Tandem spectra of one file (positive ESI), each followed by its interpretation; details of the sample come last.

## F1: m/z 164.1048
- high: 51.0227 [C4H3+], 77.0376 [C6H5+ (loss of C4H9NO)]
- mid: 50.0133, 53.0375 [C4H5+], 63.0213 [C5H3+], 65.0366, 74.0126, 78.0441, 87.0192
- low: 51.9391, 60.9869, 61.0050, 62.0153, 86.0126
Which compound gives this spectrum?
The ion is C10H14NO+. Estimated probability 1.00. Elutes at 90 s.

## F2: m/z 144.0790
- high: 51.0226 [C4H3+ (loss of C6H7N)], 62.0128, 63.0217 [C5H3+ (loss of C5H7N)], 65.0392 [C5H5+ (loss of C5H5N)], 74.0131, 89.0377 [C7H5+ (loss of C3H5N)]
- mid: 50.0115, 55.9353, 61.0057, 64.0292, 73.0052, 75.0206, 77.0250, 77.0393 [C6H5+ (loss of C4H5N)], 114.0456, 115.0575, 115.0833, 117.0567
- low: 90.0405, 91.0501, 128.0445
Identity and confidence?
The ion is C10H10N+. Estimated probability 1.00. Elutes at 92 s.

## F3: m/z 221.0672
- high: 63.0220 [C5H3+], 77.0375, 89.0369, 91.0537 [C7H7+], 113.0352, 115.0530, 139.0514, 140.0499 [C10H6N+ (loss of C2H4NNaO)], 164.0461 [C10H7NNa+ (loss of C2H3NO)], 167.0545
- mid: 50.0134, 51.0219, 54.0107, 54.0337 [C3H4N+], 58.0657, 66.0086, 69.9849, 87.0221, 90.0431, 100.0216, 114.0428, 115.0352, 121.0755, 141.0475, 152.0579, 166.0483, 168.0733, 191.0624
Annotation?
C12H10N2NaO+; most likely C12H10N2O as [M+Na]+. No structure assigned. Another ion of the same compound would help confirm this. Estimated probability 0.91. Elutes at 97 s.

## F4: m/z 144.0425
- high: 51.0216 [C4H3+ (loss of C5H3NO)], 62.0142, 63.0221 [C5H3+ (loss of C4H3NO)], 65.0379
- mid: 50.0164, 61.0053, 64.0153, 89.0368 [C7H5+ (loss of C2HNO)], 90.8994, 102.0441, 103.0529, 126.0481
- low: 61.9272, 64.0243, 65.0096, 76.0320, 89.0234, 91.0532
Annotation?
The ion is C9H6NO+. Estimated probability 1.00. Elutes at 102 s.

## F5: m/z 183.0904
- high: 51.0213 [C4H3+], 53.0384 [C4H5+], 63.0215 [C5H3+], 64.0317, 65.0369 [C5H5+], 74.0141, 75.0217, 77.0383 [C6H5+], 87.0204, 89.0368 [C7H5+ (loss of C5H6N2)], 113.0375 [C9H5+ (loss of C3H6N2)], 115.0500, 126.0391, 127.0534 [C10H7+ (loss of C2H4N2)], 139.0477
- mid: 53.0269, 62.0126, 76.0269, 78.0437, 80.0501 [C5H6N+], 88.0227, 91.0537 [C7H7+ (loss of C5H4N2)], 100.0208, 102.0437, 125.0408, 128.0526, 140.0480 [C10H6N+ (loss of C2H5N)], 166.0649 [C12H8N+ (loss of NH3)]
Annotation?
C12H11N2+; most likely C12H10N2 as [M+H]+. No structure assigned. Estimated probability 0.97. Elutes at 105 s.
Ranked candidates for C12H10N2 [M+H]+: 5,10-dihydrophenazine, c1ccc2c(c1)Nc1ccccc1N2, p=0.07; 9H-carbazol-3-amine, Nc1ccc2[nH]c3ccccc3c2c1, p=0.05; other, p=0.88

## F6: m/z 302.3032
- high: 56.0466, 56.0550, 57.0674, 60.0434 [C2H6NO+], 68.0498 [C4H6N+], 70.0648 [C4H8N+]
- low: 150.0443
What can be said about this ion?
The ion is C18H40NO2+. Estimated probability 1.00. Elutes at 135 s.
Ranked candidates for C18H39NO2 [M+H]+: 2,2'-(Tetradecylimino)diethanol, CCCCCCCCCCCCCCN(CCO)CCO, p=0.36; other, p=0.64

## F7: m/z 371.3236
- high: 57.0690 [C4H9+], 58.0633 [C3H8N+]
- mid: 67.0540 [C5H7+], 69.0695 [C5H9+], 71.0832, 73.0916, 81.0697 [C6H9+], 83.0837 [C6H11+], 95.0813, 118.0610, 131.0672, 228.0794
- low: 55.0174 [C3H3O+], 55.0547, 65.0351, 71.9341, 77.0332, 79.0509, 85.0663, 85.1001, 91.0503, 93.0602, 129.0638, 158.0952, 242.0971, 248.9905
What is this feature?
The ion is C21H43N2O3+. Estimated probability 0.99. Elutes at 139 s.

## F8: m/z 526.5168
- high: 55.0532 [C4H7+], 57.0692 [C4H9+], 70.0651, 71.0843 [C5H11+], 88.0750
- mid: 58.0636, 58.0729, 67.0531 [C5H7+], 73.0263, 81.0678, 102.0937, 173.1100
- low: 69.0711, 77.0389, 83.0871, 85.0969, 89.0786, 95.0848, 106.0828, 107.0682, 131.0714, 136.0598, 144.0793, 145.0965, 155.0580, 178.0707, 206.1469, 249.1237
Identity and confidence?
The ion is C33H68NO3+. Estimated probability 0.96. Elutes at 175 s.

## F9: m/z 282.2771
- high: 55.0540 [C4H7+], 60.0779, 77.0391 [C6H5+], 79.0534 [C6H7+]
- mid: 55.0175 [C3H3O+], 65.0405, 69.0692 [C5H9+], 72.0453 [C3H6NO+], 81.0694 [C6H9+], 119.0757, 217.0814
- low: 58.0631
Best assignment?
The ion is C18H36NO+. Class: Fatty Acyls. May be an in-source fragment. Estimated probability 1.00. Elutes at 182 s.

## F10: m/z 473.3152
- high: 57.0693 [C4H9+], 77.0373 [C6H5+], 155.0240
- mid: 55.0526 [C4H7+], 91.0541 [C7H7+], 105.0686 [C8H9+], 117.0686 [C9H9+], 156.0252, 173.0325, 249.0604
- low: 58.0736, 67.0520, 78.0410, 79.0570, 95.0499, 116.0573, 119.0827, 132.0899, 147.1142, 157.0264, 186.1021, 200.0264, 250.0710
What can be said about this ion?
The ion is C29H46O3P+. Class: Benzene and substituted derivatives. Estimated probability 0.98. Elutes at 189 s.

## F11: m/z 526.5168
- high: 55.0541 [C4H7+], 57.0693 [C4H9+], 70.0638, 71.0850 [C5H11+], 88.0752
- mid: 73.0263, 85.0990, 102.0902, 105.0777, 106.0862, 283.2556
- low: 57.0317, 58.0734, 60.0433, 67.0523, 68.0467, 69.0708, 72.0876, 75.0361, 109.0966, 167.1254, 284.2636, 306.9439, 349.2174
Best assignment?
The ion is C33H68NO3+. Estimated probability 0.96. Elutes at 196 s.

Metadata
Organism or sample type: Antarctic bacteria
Instrument: Agilent QTOF
Medium: M2
Title: Genomic and metabolomic analysis of Antarctic bacteria revealed culture and elicitation conditions for the production of antimicrobial compounds
